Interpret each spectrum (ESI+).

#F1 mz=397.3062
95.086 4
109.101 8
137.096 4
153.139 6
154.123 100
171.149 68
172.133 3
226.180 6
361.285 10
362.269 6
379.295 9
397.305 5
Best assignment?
Ion C22H41N2O4+, likely [M+H]+ of C22H40N2O4; structure open. Class: Fatty Acyls. Estimated probability 0.85. tR 524 s.
Possible structures for C22H40N2O4 [M+H]+ (probability): NC(=O)CC1(CNC(=O)CCCCCCCCCCCC(=O)O)CCCCC1 (in silico): 0.11; not listed: 0.89
Peaks: 397.305: precursor; 379.295: C22H39N2O3+; 362.269: C22H36NO3+; 361.285: C22H37N2O2+; 226.180: C13H24NO2+; 171.149: C9H19N2O+; 154.123: C9H16NO+; 153.139: C9H17N2+; 109.101: C8H13+

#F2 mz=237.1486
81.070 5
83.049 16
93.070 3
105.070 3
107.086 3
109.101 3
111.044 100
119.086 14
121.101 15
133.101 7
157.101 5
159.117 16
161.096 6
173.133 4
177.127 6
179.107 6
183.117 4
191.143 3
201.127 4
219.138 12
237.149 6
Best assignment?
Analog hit: 7-methylidene-10-oxo-4-propan-2-ylundec-5-enoic acid | C=C(C=CC(CCC(=O)O)C(C)C)CCC(C)=O | [M+H]+ | delta -16.0313 | -CH4. 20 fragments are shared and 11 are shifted. That gives C14H20O3 ([M+H]+). Treat the relationship as a lead only. tR 526 s.
Peaks: 237.149: precursor; 219.138: C14H19O2+; 201.127: C14H17O+; 183.117: C14H15+; 179.107: C11H15O2+; 177.127: C12H17O+; 173.133: C13H17+; 161.096: C11H13O+; 159.117: C12H15+; 157.101: C12H13+; 133.101: C10H13+; 121.101: C9H13+; 119.086: C9H11+; 111.044: C6H7O2+; 109.101: C8H13+; 107.086: C8H11+; 105.070: C8H9+; 93.070: C7H9+; 81.070: C6H9+

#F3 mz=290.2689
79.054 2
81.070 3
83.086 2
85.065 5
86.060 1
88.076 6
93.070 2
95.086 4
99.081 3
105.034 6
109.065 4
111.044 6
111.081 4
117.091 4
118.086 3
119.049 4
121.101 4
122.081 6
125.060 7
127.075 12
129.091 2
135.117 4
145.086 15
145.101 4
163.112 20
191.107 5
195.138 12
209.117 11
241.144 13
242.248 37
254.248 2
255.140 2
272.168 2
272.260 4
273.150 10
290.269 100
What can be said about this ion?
Ion formula C16H36NO3+; adduct and structure open. Estimated probability 0.97. tR 517 s.
Possible structures for C16H36NO3 [M]+ (probability): dodecyl-hydroxy-bis(2-hydroxyethyl)azanium, CCCCCCCCCCCC[N+](O)(CCO)CCO: 0.24; not listed: 0.76
Peaks: 290.269: precursor; 254.248: C16H32NO+; 242.248: C15H32NO+; 145.086: C7H13O3+; 135.117: C10H15+; 129.091: C7H13O2+; 127.075: C7H11O2+; 122.081: C4H12NO3+; 121.101: C9H13+; 118.086: C5H12NO2+; 117.091: C6H13O2+; 111.081: C7H11O+; 109.065: C7H9O+; 99.081: C6H11O+; 95.086: C7H11+; 93.070: C7H9+; 88.076: C4H10NO+; 86.060: C4H8NO+; 85.065: C5H9O+; 83.086: C6H11+; 81.070: C6H9+; 79.054: C6H7+

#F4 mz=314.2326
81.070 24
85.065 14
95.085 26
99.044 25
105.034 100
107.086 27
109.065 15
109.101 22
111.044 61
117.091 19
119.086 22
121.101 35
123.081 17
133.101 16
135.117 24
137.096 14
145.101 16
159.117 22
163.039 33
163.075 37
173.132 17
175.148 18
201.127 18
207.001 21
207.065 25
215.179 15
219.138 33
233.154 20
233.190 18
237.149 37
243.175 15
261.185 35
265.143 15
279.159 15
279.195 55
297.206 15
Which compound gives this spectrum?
Ion C17H32NO4+, likely [M+NH4]+ of C17H28O4; structure open. Estimated probability 0.90. tR 526 s.
Peaks: 297.206: C17H29O4+; 279.195: C17H27O3+; 261.185: C17H25O2+; 243.175: C17H23O+; 237.149: C14H21O3+; 233.190: C16H25O+; 233.154: C15H21O2+; 219.138: C14H19O2+; 215.179: C16H23+; 201.127: C14H17O+; 163.075: C10H11O2+; 159.117: C12H15+; 145.101: C11H13+; 137.096: C9H13O+; 135.117: C10H15+; 133.101: C10H13+; 123.081: C8H11O+; 121.101: C9H13+; 119.086: C9H11+; 117.091: C6H13O2+; 111.044: C6H7O2+; 109.101: C8H13+; 109.065: C7H9O+; 107.086: C8H11+; 105.034: C7H5O+; 99.044: C5H7O2+; 95.085: C7H11+; 85.065: C5H9O+; 81.070: C6H9+

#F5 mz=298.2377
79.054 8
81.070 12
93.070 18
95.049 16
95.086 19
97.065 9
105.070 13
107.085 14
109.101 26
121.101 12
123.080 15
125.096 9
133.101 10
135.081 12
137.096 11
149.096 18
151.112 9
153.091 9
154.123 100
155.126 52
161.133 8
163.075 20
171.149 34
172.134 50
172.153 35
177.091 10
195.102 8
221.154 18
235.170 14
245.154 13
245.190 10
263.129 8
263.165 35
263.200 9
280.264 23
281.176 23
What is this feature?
Ion formula C17H32NO3+; adduct and structure open. Estimated probability 0.99. tR 530 s.
Peaks: 263.200: C17H27O2+; 245.190: C17H25O+; 235.170: C15H23O2+; 221.154: C14H21O2+; 172.134: C9H18NO2+; 163.075: C10H11O2+; 161.133: C12H17+; 154.123: C9H16NO+; 153.091: C9H13O2+; 151.112: C10H15O+; 149.096: C10H13O+; 137.096: C9H13O+; 135.081: C9H11O+; 133.101: C10H13+; 125.096: C8H13O+; 123.080: C8H11O+; 121.101: C9H13+; 109.101: C8H13+; 107.085: C8H11+; 105.070: C8H9+; 97.065: C6H9O+; 95.086: C7H11+; 95.049: C6H7O+; 93.070: C7H9+; 81.070: C6H9+; 79.054: C6H7+

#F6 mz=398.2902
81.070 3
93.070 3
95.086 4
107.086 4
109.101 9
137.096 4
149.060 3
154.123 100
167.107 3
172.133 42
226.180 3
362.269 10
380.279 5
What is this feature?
Ion C22H40NO5+, likely [M+H]+ of C22H39NO5; structure open. Class: Fatty Acyls. Estimated probability 0.97. tR 520 s.
Possible structures for C22H39NO5 [M+H]+ (probability): O=C(O)CCCCCCCCCCCC(=O)NCC1(CC(=O)O)CCCCC1 (in silico): 0.10; not listed: 0.90
Peaks: 380.279: C22H38NO4+; 362.269: C22H36NO3+; 172.133: C9H18NO2+; 154.123: C9H16NO+; 109.101: C8H13+

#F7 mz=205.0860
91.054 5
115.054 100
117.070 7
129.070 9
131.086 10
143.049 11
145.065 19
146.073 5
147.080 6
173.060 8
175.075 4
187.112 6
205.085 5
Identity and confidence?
Ion formula C12H13O3+; adduct and structure open. Estimated probability 1.00. tR 523 s.
Peaks: 205.085: precursor; 175.075: C11H11O2+; 173.060: C11H9O2+; 147.080: C10H11O+; 145.065: C10H9O+; 143.049: C10H7O+; 131.086: C10H11+; 129.070: C10H9+; 117.070: C9H9+; 115.054: C9H7+; 91.054: C7H7+

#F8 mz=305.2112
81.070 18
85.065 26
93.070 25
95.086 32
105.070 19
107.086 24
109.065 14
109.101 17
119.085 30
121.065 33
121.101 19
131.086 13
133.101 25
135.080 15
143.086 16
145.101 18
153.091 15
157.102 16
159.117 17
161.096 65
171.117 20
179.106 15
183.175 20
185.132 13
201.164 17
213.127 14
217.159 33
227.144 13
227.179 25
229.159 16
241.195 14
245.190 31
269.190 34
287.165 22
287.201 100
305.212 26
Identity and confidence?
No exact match. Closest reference: parthenolide, C=C1C(=O)OC2C1CCC(C)=CCCC1(C)OC21 ([M+H]+ 249.1485), shifted by +56.0626 (+C4H8). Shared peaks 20, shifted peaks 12. Likely C19H28O3, observed as [M+H]+. The link is tentative. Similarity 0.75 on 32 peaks. tR 515 s.
Peaks: 305.212: precursor; 287.201: C19H27O2+; 269.190: C19H25O+; 245.190: C17H25O+; 241.195: C18H25+; 229.159: C16H21O+; 227.179: C17H23+; 217.159: C15H21O+; 201.164: C15H21+; 185.132: C14H17+; 171.117: C13H15+; 161.096: C11H13O+; 159.117: C12H15+; 157.102: C12H13+; 145.101: C11H13+; 143.086: C11H11+; 133.101: C10H13+; 131.086: C10H11+; 121.101: C9H13+; 121.065: C8H9O+; 119.085: C9H11+; 109.101: C8H13+; 109.065: C7H9O+; 107.086: C8H11+; 105.070: C8H9+; 95.086: C7H11+; 93.070: C7H9+; 81.070: C6H9+

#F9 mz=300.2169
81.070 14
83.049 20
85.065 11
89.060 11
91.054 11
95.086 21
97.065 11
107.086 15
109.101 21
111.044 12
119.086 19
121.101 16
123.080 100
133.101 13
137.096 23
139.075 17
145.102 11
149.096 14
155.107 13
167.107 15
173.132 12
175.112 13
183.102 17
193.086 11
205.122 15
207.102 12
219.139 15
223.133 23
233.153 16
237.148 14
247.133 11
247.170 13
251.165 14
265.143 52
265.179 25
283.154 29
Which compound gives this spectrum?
Ion C16H30NO4+, likely [M+NH4]+ of C16H26O4; structure open. Estimated probability 0.95. tR 516 s.
Peaks: 265.179: C16H25O3+; 251.165: C15H23O3+; 247.170: C16H23O2+; 237.148: C14H21O3+; 233.153: C15H21O2+; 223.133: C13H19O3+; 219.139: C14H19O2+; 205.122: C13H17O2+; 183.102: C10H15O3+; 173.132: C13H17+; 167.107: C10H15O2+; 155.107: C9H15O2+; 149.096: C10H13O+; 145.102: C11H13+; 139.075: C8H11O2+; 137.096: C9H13O+; 133.101: C10H13+; 123.080: C8H11O+; 121.101: C9H13+; 119.086: C9H11+; 111.044: C6H7O2+; 109.101: C8H13+; 107.086: C8H11+; 97.065: C6H9O+; 95.086: C7H11+; 91.054: C7H7+; 85.065: C5H9O+; 83.049: C5H7O+; 81.070: C6H9+

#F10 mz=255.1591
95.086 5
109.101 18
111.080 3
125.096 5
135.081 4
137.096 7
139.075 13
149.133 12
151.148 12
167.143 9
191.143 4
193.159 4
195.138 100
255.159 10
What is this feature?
Ion formula C14H23O4+; adduct and structure open. Estimated probability 0.99. tR 515 s.
Peaks: 255.159: precursor; 195.138: C12H19O2+; 193.159: C13H21O+; 191.143: C13H19O+; 167.143: C11H19O+; 151.148: C11H19+; 149.133: C11H17+; 139.075: C8H11O2+; 137.096: C9H13O+; 125.096: C8H13O+; 109.101: C8H13+; 95.086: C7H11+

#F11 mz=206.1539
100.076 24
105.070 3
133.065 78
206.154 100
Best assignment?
Ion C13H20NO+, likely [M+H]+ of C13H19NO; structure open. Class: Benzene and substituted derivatives. Estimated probability 0.96. tR 517 s.
Peaks: 206.154: precursor; 133.065: C9H9O+; 105.070: C8H9+; 100.076: C5H10NO+

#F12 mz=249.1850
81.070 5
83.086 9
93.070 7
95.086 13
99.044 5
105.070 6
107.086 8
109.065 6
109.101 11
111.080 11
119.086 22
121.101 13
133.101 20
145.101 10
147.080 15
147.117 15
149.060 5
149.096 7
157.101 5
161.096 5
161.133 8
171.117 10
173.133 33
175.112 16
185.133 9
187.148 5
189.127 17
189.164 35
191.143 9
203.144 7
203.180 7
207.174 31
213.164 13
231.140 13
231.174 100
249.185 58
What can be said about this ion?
Ion formula C16H25O2+; adduct and structure open. Estimated probability 1.00. tR 515 s.
Peaks: 249.185: precursor; 231.174: C16H23O+; 213.164: C16H21+; 207.174: C14H23O+; 203.180: C15H23+; 203.144: C14H19O+; 191.143: C13H19O+; 189.164: C14H21+; 189.127: C13H17O+; 187.148: C14H19+; 185.133: C14H17+; 175.112: C12H15O+; 173.133: C13H17+; 171.117: C13H15+; 161.133: C12H17+; 161.096: C11H13O+; 149.096: C10H13O+; 149.060: C9H9O2+; 147.117: C11H15+; 147.080: C10H11O+; 145.101: C11H13+; 133.101: C10H13+; 121.101: C9H13+; 119.086: C9H11+; 111.080: C7H11O+; 109.101: C8H13+; 109.065: C7H9O+; 107.086: C8H11+; 105.070: C8H9+; 99.044: C5H7O2+; 95.086: C7H11+; 93.070: C7H9+; 83.086: C6H11+; 81.070: C6H9+

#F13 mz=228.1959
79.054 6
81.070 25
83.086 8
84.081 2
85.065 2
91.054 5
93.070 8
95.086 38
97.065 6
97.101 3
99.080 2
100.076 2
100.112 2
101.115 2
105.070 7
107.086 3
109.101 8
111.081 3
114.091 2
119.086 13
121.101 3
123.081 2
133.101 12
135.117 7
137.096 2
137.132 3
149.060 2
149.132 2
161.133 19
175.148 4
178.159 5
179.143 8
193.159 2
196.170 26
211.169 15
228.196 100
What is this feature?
Ion formula C13H26NO2+; adduct and structure open. Estimated probability 1.00. tR 519 s.
Peaks: 228.196: precursor; 211.169: C13H23O2+; 196.170: C12H22NO+; 193.159: C13H21O+; 179.143: C12H19O+; 178.159: C12H20N+; 175.148: C13H19+; 161.133: C12H17+; 149.132: C11H17+; 137.132: C10H17+; 135.117: C10H15+; 133.101: C10H13+; 123.081: C8H11O+; 121.101: C9H13+; 119.086: C9H11+; 114.091: C6H12NO+; 111.081: C7H11O+; 109.101: C8H13+; 107.086: C8H11+; 105.070: C8H9+; 100.112: C6H14N+; 100.076: C5H10NO+; 99.080: C6H11O+; 97.101: C7H13+; 97.065: C6H9O+; 95.086: C7H11+; 93.070: C7H9+; 91.054: C7H7+; 85.065: C5H9O+; 84.081: C5H10N+; 83.086: C6H11+; 81.070: C6H9+; 79.054: C6H7+

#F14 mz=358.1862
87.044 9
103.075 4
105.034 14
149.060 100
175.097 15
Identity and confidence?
Ion C17H28NO7+, likely [M+NH4]+ of C17H24O7; structure open. Class: Benzene and substituted derivatives. Estimated probability 0.98. tR 514 s.
Possible structures for C17H24O7 [M+NH4]+ (probability): COC(=O)CCOCCOCCOCCOC(=O)c1ccccc1: 0.23; CCOCCOCC(=O)OCCOCCOC(=O)c1ccccc1 (in silico): 0.15; not listed: 0.62
Peaks: 175.097: C8H15O4+; 149.060: C9H9O2+; 105.034: C7H5O+; 87.044: C4H7O2+

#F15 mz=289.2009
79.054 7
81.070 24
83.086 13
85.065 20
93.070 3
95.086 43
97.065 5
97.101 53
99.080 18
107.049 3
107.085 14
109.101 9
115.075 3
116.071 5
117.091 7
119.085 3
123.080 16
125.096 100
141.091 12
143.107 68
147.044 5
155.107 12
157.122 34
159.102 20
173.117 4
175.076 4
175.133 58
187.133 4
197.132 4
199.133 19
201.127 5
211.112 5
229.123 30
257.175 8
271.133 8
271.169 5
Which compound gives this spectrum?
Ion C15H29O5+, likely [M+H]+ of C15H28O5; structure open. Estimated probability 0.94. tR 524 s.
Peaks: 257.175: C14H25O4+; 201.127: C14H17O+; 199.133: C11H19O3+; 175.133: C9H19O3+; 173.117: C9H17O3+; 159.102: C8H15O3+; 157.122: C9H17O2+; 155.107: C9H15O2+; 143.107: C8H15O2+; 141.091: C8H13O2+; 125.096: C8H13O+; 123.080: C8H11O+; 117.091: C6H13O2+; 109.101: C8H13+; 107.085: C8H11+; 99.080: C6H11O+; 97.101: C7H13+; 97.065: C6H9O+; 95.086: C7H11+; 85.065: C5H9O+; 83.086: C6H11+; 81.070: C6H9+; 79.054: C6H7+

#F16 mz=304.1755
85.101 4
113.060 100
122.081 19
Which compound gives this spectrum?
Ion formula C14H26NO6+; adduct and structure open. Class: Carboxylic acids and derivatives. Estimated probability 1.00. tR 528 s.
Peaks: 113.060: C6H9O2+

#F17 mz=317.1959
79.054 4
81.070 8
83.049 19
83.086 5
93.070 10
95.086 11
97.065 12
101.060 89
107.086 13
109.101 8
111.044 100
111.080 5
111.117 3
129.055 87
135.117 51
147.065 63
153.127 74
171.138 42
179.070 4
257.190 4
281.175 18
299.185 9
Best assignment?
Ion formula C16H29O6+; adduct and structure open. Estimated probability 1.00. tR 518 s.
Peaks: 299.185: C16H27O5+; 281.175: C16H25O4+; 171.138: C10H19O2+; 153.127: C10H17O+; 147.065: C6H11O4+; 135.117: C10H15+; 129.055: C6H9O3+; 111.080: C7H11O+; 111.044: C6H7O2+; 109.101: C8H13+; 107.086: C8H11+; 101.060: C5H9O2+; 97.065: C6H9O+; 95.086: C7H11+; 93.070: C7H9+; 83.086: C6H11+; 83.049: C5H7O+; 81.070: C6H9+

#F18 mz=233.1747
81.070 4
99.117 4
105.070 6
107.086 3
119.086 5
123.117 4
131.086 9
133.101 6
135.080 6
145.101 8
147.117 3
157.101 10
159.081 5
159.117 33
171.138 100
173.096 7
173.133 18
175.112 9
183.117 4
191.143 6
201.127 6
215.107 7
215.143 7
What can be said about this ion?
Ion C12H25O4+, likely [M+H]+ of C12H24O4; structure open. Estimated probability 0.98. tR 524 s.
Peaks: 171.138: C10H19O2+; 145.101: C11H13+; 135.080: C9H11O+; 133.101: C10H13+; 131.086: C10H11+; 119.086: C9H11+; 105.070: C8H9+; 99.117: C7H15+

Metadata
Source given for the study: environmental samples
Mass spectrometer: Q Exactive
Study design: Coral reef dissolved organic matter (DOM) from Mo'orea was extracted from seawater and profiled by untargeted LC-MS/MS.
Material: seawater DOM (PPL extract)
Method: Q Exactive LC-MS/MS, PPL extract
Setting: coral reef, Mo'orea
Dataset: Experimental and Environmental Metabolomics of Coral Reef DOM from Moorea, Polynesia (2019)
